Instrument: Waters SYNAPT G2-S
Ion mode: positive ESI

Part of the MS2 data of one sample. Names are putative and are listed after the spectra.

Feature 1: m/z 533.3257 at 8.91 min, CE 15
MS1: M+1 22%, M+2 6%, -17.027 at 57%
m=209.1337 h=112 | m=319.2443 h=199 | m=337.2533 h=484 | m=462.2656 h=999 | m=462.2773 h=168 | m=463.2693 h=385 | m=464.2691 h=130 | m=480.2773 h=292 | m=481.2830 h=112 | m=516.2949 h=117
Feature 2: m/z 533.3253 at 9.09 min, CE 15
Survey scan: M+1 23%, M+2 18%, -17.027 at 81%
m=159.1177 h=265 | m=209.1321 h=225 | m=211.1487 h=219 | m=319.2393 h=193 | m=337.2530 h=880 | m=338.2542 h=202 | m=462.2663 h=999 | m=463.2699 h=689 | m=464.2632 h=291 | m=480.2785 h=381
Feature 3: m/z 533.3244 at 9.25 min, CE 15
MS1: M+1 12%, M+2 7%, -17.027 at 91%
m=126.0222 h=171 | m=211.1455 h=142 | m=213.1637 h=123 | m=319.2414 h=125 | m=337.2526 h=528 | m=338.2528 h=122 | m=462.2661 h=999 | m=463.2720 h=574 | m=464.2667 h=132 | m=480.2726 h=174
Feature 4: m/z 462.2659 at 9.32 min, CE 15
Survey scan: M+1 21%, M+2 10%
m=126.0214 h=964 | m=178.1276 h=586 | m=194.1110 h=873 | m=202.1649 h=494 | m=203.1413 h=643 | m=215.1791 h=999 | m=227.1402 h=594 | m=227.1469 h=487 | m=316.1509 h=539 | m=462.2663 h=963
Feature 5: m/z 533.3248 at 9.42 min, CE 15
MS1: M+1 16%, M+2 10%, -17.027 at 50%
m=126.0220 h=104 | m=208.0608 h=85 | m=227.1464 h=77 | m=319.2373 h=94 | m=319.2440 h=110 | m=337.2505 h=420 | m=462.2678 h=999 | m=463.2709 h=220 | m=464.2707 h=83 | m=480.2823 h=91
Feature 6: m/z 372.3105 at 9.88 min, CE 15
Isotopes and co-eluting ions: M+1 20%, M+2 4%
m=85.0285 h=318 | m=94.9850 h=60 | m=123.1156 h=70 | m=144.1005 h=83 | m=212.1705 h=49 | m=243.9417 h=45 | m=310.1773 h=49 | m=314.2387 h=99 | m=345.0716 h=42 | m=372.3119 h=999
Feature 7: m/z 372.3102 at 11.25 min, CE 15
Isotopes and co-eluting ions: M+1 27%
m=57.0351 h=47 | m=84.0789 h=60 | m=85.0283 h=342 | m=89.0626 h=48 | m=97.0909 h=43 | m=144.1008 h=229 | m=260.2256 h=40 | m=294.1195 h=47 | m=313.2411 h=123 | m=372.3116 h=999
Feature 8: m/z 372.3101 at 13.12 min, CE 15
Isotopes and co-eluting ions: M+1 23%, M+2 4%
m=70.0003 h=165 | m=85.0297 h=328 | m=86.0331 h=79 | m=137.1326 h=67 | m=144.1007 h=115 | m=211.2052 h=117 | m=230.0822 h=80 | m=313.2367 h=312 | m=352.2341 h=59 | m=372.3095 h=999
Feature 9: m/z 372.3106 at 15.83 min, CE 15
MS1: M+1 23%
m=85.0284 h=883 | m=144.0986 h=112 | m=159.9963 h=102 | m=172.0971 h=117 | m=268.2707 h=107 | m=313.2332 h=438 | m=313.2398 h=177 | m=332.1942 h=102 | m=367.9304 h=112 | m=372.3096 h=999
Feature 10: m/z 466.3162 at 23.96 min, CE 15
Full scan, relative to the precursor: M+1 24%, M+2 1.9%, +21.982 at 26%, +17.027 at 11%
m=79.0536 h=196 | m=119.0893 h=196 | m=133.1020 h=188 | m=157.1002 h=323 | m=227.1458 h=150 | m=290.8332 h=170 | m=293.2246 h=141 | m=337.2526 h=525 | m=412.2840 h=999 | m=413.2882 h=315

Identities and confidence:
1 (533.3257): Taurocholic acid, CC(CCC(=O)NCCS(=O)(=O)O)C1CCC2C3C(O)CC4CC(O)CCC4(C)C3CC(O)C12C or a close isomer (C26H45NO7S, [M+NH4]+). Likely class: Steroids and steroid derivatives.
Ranked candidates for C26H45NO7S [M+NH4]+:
- Taurocholic acid, CC(CCC(=O)NCCS(=O)(=O)O)C1CCC2C3C(O)CC4CC(O)CCC4(C)C3CC(O)C12C, p=0.44
- CC(CCC(=O)NCCS(=O)(=O)O)C1CCC2C3(O)CCC4CC(O)CCC4(C)C3CC(O)C12C, p=0.10
- other, p=0.46
2 (533.3253): Taurocholic acid, CC(CCC(=O)NCCS(=O)(=O)O)C1CCC2C3C(O)CC4CC(O)CCC4(C)C3CC(O)C12C or a close isomer (C26H45NO7S, [M+NH4]+).
Ranked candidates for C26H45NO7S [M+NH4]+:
- Taurocholic acid, CC(CCC(=O)NCCS(=O)(=O)O)C1CCC2C3C(O)CC4CC(O)CCC4(C)C3CC(O)C12C, p=0.44
- CC(CCC(=O)NCCS(=O)(=O)O)C1CCC2C3(O)CCC4CC(O)CCC4(C)C3CC(O)C12C, p=0.11
- CC(CCC(=O)NCCS(=O)(=O)O)C1CCC2(O)C3C(O)CC4CC(O)CCC4(C)C3CCC12C, p=0.04
- CC1CC(O)CC2CC(O)C3C(CC(O)C4(C)C(C(C)CCC(=O)NCCS(=O)(=O)O)CCC34)C12, p=0.03
- other, p=0.38
3 (533.3244): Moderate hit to Taurocholic acid, CC(CCC(=O)NCCS(=O)(=O)O)C1CCC2C3C(O)CC4CC(O)CCC4(C)C3CC(O)C12C; C26H45NO7S as [M+NH4]+. The formula is firmer than the structure.
4 (462.2659): Composition C26H40NO4S+; not identified further. Possibly formed in the source.
5 (533.3248): C26H45NO7S, [M+NH4]+: Taurocholic acid or an isomer (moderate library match). CC(CCC(=O)NCCS(=O)(=O)O)C1CCC2C3C(O)CC4CC(O)CCC4(C)C3CC(O)C12C. Class: Lipids and lipid-like molecules / Steroids and steroid derivatives.
6 (372.3105): Composition C21H42NO4+; not identified further. Likely class: Fatty Acyls.
7 (372.3102): Composition C21H42NO4+; not identified further. Likely class: Fatty Acyls.
8 (372.3101): Composition C21H42NO4+; not identified further. Likely class: Fatty Acyls.
9 (372.3106): Composition C21H42NO4+; not identified further. Likely class: Fatty Acyls.
10 (466.3162): glycocholic acid, CC(CCC(=O)NCC(=O)O)C1CCC2C3C(O)CC4CC(O)CCC4(C)C3CC(O)C12C or a close isomer (C26H43NO6, [M+H]+). Likely class: Steroids and steroid derivatives.
Ranked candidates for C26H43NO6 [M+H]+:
- glycocholic acid, CC(CCC(=O)NCC(=O)O)C1CCC2C3C(O)CC4CC(O)CCC4(C)C3CC(O)C12C, p=0.44
- CC(CCC(=O)NCC(=O)O)C1CCC2C3(O)CCC4CC(O)CCC4(C)C3CC(O)C12C, p=0.12
- glycohyocholic acid, CC(CCC(=O)NCC(=O)O)C1CCC2C3C(O)C(O)C4CC(O)CCC4(C)C3CCC12C, p=0.04
- CC(CCC(=O)NCC(=O)O)C1CCC2C3CC(O)C4CC(O)CCC4(C)C3CC(O)C12C, p=0.03
- other, p=0.37
